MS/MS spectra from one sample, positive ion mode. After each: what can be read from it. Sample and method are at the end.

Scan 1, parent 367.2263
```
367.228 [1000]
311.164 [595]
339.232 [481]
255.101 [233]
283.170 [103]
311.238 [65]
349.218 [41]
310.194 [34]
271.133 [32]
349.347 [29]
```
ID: Ion formula C24H31O3+; adduct and structure open. Elutes at 44.9 min.
Peak formulas, by exact mass: 255.101: C16H15O3+ (C8H16 lost); 271.133: C17H19O3+ (C7H12 lost); 283.170: C19H23O2+ (C5H8O lost); 311.164: C20H23O3+ (C4H8 lost); 339.232: C23H31O2+ (CO lost); 367.228: C24H31O3+ (precursor)

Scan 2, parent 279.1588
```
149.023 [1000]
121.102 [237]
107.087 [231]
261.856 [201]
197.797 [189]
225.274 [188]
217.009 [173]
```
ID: Likely formula C16H22O4 ([M+H]+, ion C16H23O4+). Class: Benzene and substituted derivatives. Elutes at 44.8 min.
Structure candidates for C16H22O4 [M+H]+, most likely first: 30% Dibutyl phthalate, CCCCOC(=O)c1ccccc1C(=O)OCCCC; 4% Diisobutyl phthalate, CC(C)COC(=O)c1ccccc1C(=O)OCC(C)C; 3% Octyl hydrogen phthalate, CCCCCCCCOC(=O)c1ccccc1C(=O)O; 63% none of these
Peak formulas, by exact mass: 121.102: C9H13+ (C7H10O4 lost); 149.023: C8H5O3+ (C8H18O lost)

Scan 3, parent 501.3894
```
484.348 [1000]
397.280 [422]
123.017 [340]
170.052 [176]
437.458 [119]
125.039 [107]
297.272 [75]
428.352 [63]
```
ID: No confident match or formula. Elutes at 43.6 min.

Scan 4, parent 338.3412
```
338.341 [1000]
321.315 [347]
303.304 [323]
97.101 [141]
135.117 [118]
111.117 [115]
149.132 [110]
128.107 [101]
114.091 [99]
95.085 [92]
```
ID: C22H43NO, seen as [M+H]+: FA 22:1 amide. Belongs to fatty acid amide. Elutes at 39.2 min.
Peak formulas, by exact mass: 97.101: C7H13+; 111.117: C8H15+; 114.091: C6H12NO+; 128.107: C7H14NO+; 135.117: C10H15+; 149.132: C11H17+ (C11H27NO lost); 303.304: C22H39+ (H2O + NH3 lost); 321.315: C22H41O+ (NH3 lost); 338.341: C22H44NO+ (precursor)

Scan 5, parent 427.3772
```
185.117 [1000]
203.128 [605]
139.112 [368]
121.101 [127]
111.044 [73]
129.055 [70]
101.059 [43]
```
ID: Likely formula C26H50O4 ([M+H]+, ion C26H51O4+). Class: Fatty Acyls. Elutes at 47.5 min.
Structure candidates for C26H50O4 [M+H]+, most likely first: 22% bis (2ethylhexyl) sebacate, CCCCC(CC)COC(=O)CCCCCCCCC(=O)OCC(CC)CCCC; 9% Dioctyl sebacate, CCCCCCCCOC(=O)CCCCCCCCC(=O)OCCCCCCCC; 69% none of these
Peak formulas, by exact mass: 101.059: C5H9O2+; 111.044: C6H7O2+; 121.101: C9H13+; 129.055: C6H9O3+; 139.112: C9H15O+; 185.117: C10H17O3+; 203.128: C10H19O4+

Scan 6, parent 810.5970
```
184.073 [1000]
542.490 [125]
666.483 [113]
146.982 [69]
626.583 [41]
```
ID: Ion formula C44H86NNaO8P+; adduct and structure open. Class: Glycerophospholipids. Elutes at 51.3 min.
Peak formulas, by exact mass: 146.982: C2H5NaO4P+; 666.483: C36H70NNaO6P+ (C8H16O2 lost)

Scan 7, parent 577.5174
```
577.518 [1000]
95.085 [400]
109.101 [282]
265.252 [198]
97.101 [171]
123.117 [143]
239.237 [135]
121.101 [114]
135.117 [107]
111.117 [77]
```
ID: Ion formula C37H69O4+; adduct and structure open. Class: Glycerolipids. Elutes at 48.7 min.
Peak formulas, by exact mass: 95.085: C7H11+; 97.101: C7H13+; 109.101: C8H13+; 111.117: C8H15+; 121.101: C9H13+; 123.117: C9H15+; 135.117: C10H15+; 239.237: C16H31O+; 265.252: C18H33O+; 577.518: C37H69O4+ (precursor)

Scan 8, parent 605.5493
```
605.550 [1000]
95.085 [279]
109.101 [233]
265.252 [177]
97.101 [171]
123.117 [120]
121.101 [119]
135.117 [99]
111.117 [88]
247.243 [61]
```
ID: Likely formula C39H74O5 ([M+H-H2O]+, ion C39H73O4+). Class: Glycerolipids. Elutes at 52.6 min.
Peak formulas, by exact mass: 95.085: C7H11+; 97.101: C7H13+; 109.101: C8H13+; 111.117: C8H15+; 121.101: C9H13+; 123.117: C9H15+; 135.117: C10H15+; 247.243: C18H31+; 265.252: C18H33O+; 605.550: C39H73O4+ (precursor)

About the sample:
Species: Papio anubis
MS platform: LTQ Orbitrap Velos (Thermo Scientific)
Study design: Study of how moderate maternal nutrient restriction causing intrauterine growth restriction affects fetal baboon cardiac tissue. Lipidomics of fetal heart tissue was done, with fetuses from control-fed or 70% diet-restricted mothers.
Material: fetal cardiac tissue
Title: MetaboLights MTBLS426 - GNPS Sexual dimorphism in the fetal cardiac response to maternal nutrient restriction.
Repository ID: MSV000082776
